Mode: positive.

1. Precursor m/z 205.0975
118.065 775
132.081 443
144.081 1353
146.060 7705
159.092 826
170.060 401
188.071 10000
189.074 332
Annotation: Main product ions: 188.071 C11H10NO2+, 159.092 C10H11N2+, 146.060 C9H8NO+, 144.081 C10H10N+. Level 2: Tryptophan | C11H12N2O2 | [M+H]+ | NC(Cc1c[nH]c2ccccc12)C(=O)O Alternative with the same formula: O=C(O)CNCc1c[nH]c2ccccc12. Class: Indoles and derivatives. Retention 68 s.

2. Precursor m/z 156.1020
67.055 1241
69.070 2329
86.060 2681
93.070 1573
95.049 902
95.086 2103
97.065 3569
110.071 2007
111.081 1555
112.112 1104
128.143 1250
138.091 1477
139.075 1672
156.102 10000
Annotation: Peaks explained: 97.065 C6H9O+, 86.060 C4H8NO+, 69.070 C5H9+. Ion formula C8H14NO2+; adduct and structure open. (p = 0.99). Retention 70 s.

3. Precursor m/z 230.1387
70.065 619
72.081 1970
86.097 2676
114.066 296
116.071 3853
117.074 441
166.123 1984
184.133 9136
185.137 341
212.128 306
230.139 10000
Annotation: Fragments: 184.133 C10H18NO2+, 116.071 C5H10NO2+, 86.097 C5H12N+. Ion C11H20NO4+, likely [M+H]+ of C11H19NO4; structure open. Likely class: Carboxylic acids and derivatives. (p = 0.98). Retention 71 s.

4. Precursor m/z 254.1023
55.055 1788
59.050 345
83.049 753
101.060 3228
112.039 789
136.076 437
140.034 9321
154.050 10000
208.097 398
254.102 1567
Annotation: Peaks explained: 154.050 C7H8NO3+, 140.034 C6H6NO3+, 101.060 C5H9O2+. Ion formula C12H16NO5+; adduct and structure open. Likely class: Pyridines and derivatives. (p = 0.99). Retention 71 s.

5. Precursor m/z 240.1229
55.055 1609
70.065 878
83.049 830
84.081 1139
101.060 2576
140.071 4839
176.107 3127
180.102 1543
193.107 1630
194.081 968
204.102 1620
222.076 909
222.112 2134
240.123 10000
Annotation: Main product ions: 222.112 C12H16NO3+, 204.102 C12H14NO2+, 176.107 C11H14NO+, 140.071 C7H10NO2+, 101.060 C5H9O2+, 55.055 C4H7+. Ion C12H18NO4+, likely [M+H]+ of C12H17NO4; structure open. (p = 0.75). Retention 73 s.

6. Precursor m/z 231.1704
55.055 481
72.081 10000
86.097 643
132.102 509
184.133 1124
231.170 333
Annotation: Peaks explained: 184.133 C10H18NO2+, 86.097 C5H12N+, 72.081 C4H10N+. Ion C11H23N2O3+, likely [M+H]+ of C11H22N2O3; structure open. Likely class: Carboxylic acids and derivatives. (p = 0.99). Retention 73 s.
Ranked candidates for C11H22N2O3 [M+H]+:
Valylleucine, CC(C)CC(NC(=O)C(N)C(C)C)C(=O)O, p=0.08
ValylIsoleucine, CCC(C)C(NC(=O)C(N)C(C)C)C(=O)O, p=0.05
something else, p=0.87

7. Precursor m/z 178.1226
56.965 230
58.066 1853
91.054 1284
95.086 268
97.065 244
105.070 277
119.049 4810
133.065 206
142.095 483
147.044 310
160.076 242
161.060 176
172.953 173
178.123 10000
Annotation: Fragments: 119.049 C8H7O+, 58.066 C3H8N+. Ion formula C11H16NO+; adduct and structure open. (p = 1.00). Retention 74 s.
Ranked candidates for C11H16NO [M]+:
(2-formylphenyl)methyl-trimethylazanium, C[N+](C)(C)Cc1ccccc1C=O, p=0.16
trimethyl(phenacyl)azanium, C[N+](C)(C)CC(=O)c1ccccc1, p=0.09
(3-formylphenyl)methyl-trimethylazanium, C[N+](C)(C)Cc1cccc(C=O)c1, p=0.06
something else, p=0.69

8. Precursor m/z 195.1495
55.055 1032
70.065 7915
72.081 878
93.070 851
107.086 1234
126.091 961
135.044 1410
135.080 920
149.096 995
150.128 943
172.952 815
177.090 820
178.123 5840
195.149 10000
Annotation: Fragment formulas: 178.123 C11H16NO+, 107.086 C8H11+, 70.065 C4H8N+. Ion formula probably C11H19N2O+. (p = 0.74). Retention 74 s.

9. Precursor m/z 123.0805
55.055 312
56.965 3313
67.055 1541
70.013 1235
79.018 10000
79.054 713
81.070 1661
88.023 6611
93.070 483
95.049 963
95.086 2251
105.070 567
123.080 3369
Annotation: Main product ions: 95.086 C7H11+, 81.070 C6H9+, 79.018 C5H3O+, 67.055 C5H7+. Ion C8H11O+, likely [M+H]+ of C8H10O; structure open. (p = 0.98). Retention 75 s.

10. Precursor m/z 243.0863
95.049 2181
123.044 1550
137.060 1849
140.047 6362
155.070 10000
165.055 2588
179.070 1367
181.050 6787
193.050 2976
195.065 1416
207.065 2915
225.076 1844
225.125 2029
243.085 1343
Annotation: Peaks explained: 181.050 C9H9O4+, 155.070 C8H11O3+. Ion C11H15O6+, likely [M+H]+ of C11H14O6; structure open. Likely class: Organooxygen compounds. (p = 0.95). Retention 80 s.
Ranked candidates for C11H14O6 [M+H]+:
2,3-dihydroxy-1-(4-hydroxy-3,5-dimethoxyphenyl)propan-1-one, COc1cc(C(=O)C(O)CO)cc(OC)c1O, p=0.48
methyl 2-hydroxy-2-(4-hydroxy-3,5-dimethoxyphenyl)acetate, COC(=O)C(O)c1cc(OC)c(O)c(OC)c1, p=0.04
something else, p=0.48

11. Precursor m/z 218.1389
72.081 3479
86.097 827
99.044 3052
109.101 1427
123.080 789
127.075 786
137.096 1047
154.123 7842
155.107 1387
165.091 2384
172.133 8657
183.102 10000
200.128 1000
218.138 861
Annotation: Fragments: 183.102 C10H15O3+, 172.133 C9H18NO2+, 154.123 C9H16NO+. Ion formula C10H20NO4+; adduct and structure open. Likely class: Carboxylic acids and derivatives. (p = 1.00). Retention 82 s.

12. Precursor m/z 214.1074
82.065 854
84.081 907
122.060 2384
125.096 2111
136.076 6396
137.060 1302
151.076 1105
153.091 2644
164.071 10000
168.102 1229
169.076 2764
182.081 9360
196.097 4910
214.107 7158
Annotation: Fragment formulas: 196.097 C10H14NO3+, 182.081 C9H12NO3+, 164.071 C9H10NO2+, 136.076 C8H10NO+. Ion C10H16NO4+, likely [M+H]+ of C10H15NO4; structure open. (p = 0.94). Retention 91 s.

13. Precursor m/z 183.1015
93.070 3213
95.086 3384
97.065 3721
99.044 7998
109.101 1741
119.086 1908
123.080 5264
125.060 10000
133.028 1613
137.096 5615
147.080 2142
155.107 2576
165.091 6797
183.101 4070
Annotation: Main product ions: 165.091 C10H13O2+, 137.096 C9H13O+, 125.060 C7H9O2+, 99.044 C5H7O2+. Ion formula C10H15O3+; adduct and structure open. (p = 1.00). Retention 91 s.

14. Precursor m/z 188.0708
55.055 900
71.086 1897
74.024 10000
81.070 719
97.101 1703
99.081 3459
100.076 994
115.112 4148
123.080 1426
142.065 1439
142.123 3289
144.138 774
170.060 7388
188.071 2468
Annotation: Peaks explained: 170.060 C11H8NO+, 142.065 C10H8N+, 74.024 C2H4NO2+. Ion formula C11H10NO2+; adduct and structure open. Possibly formed in the source. (p = 0.99). Retention 94 s.

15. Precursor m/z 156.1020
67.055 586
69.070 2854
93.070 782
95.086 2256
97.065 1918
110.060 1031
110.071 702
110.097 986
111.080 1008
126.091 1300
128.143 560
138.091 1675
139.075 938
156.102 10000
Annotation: Fragments: 95.086 C7H11+, 69.070 C5H9+. Ion formula C8H14NO2+; adduct and structure open. (p = 0.99). Retention 102 s.

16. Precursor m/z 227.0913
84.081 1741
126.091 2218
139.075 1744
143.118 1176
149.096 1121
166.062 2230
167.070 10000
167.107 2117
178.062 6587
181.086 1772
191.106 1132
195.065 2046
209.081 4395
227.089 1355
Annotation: Fragments: 209.081 C11H13O4+, 195.065 C10H11O4+, 181.086 C10H13O3+, 167.070 C9H11O3+, 149.096 C10H13O+, 139.075 C8H11O2+. Level 4: C11H15O5+. Retention 108 s.

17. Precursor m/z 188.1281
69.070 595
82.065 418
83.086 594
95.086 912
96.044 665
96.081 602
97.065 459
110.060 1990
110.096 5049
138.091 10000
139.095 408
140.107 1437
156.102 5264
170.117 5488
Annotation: Assigned ions: 170.117 C9H16NO2+, 138.091 C8H12NO+. Ion C9H18NO3+, likely [M+H]+ of C9H17NO3; structure open. (p = 0.99). Retention 111 s.

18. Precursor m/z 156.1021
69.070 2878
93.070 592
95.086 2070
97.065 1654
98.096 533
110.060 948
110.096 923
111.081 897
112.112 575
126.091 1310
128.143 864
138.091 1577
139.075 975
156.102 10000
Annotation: Fragments: 97.065 C6H9O+, 95.086 C7H11+, 69.070 C5H9+. Ion formula C8H14NO2+; adduct and structure open. (p = 0.99). Retention 113 s.

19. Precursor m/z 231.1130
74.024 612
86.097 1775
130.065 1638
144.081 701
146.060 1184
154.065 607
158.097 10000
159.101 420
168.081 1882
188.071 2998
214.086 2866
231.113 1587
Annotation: Neutral losses: H3N (ammonia) to 214.086. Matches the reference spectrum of Tetrahydroharman-3-carboxylic acid. Formula C13H14N2O2, ion [M+H]+, structure CC1NC(C(=O)O)Cc2c1[nH]c1ccccc21. Compound class: Alkaloids and derivatives > Harmala alkaloids. Retention 116 s.

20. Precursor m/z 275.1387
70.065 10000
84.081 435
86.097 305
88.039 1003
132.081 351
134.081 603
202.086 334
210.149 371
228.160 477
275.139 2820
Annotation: Main product ions: 88.039 C3H6NO2+, 70.065 C4H8N+. Ion C15H19N2O3+, likely [M+H]+ of C15H18N2O3; structure open. Likely class: Carboxylic acids and derivatives. (p = 0.92). Retention 116 s.
Ranked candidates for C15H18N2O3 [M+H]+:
O=C(O)C1Cc2ccccc2CN1C(=O)C1CCCN1, p=0.32
O=C(NC1(C(=O)O)Cc2ccccc2C1)C1CCCN1 (in silico), p=0.05
O=C(O)C1c2ccccc2CCN1C(=O)C1CCCN1, p=0.04
something else, p=0.59

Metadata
Species: Homo sapiens
Mass spectrometer: Q Exactive
Extract: ethanol-water (9:1)
Clinical group: healthy
Method: C18 positive ESI, Q Exactive
Material: feces
Project: Amerindians UrbanizationGradient
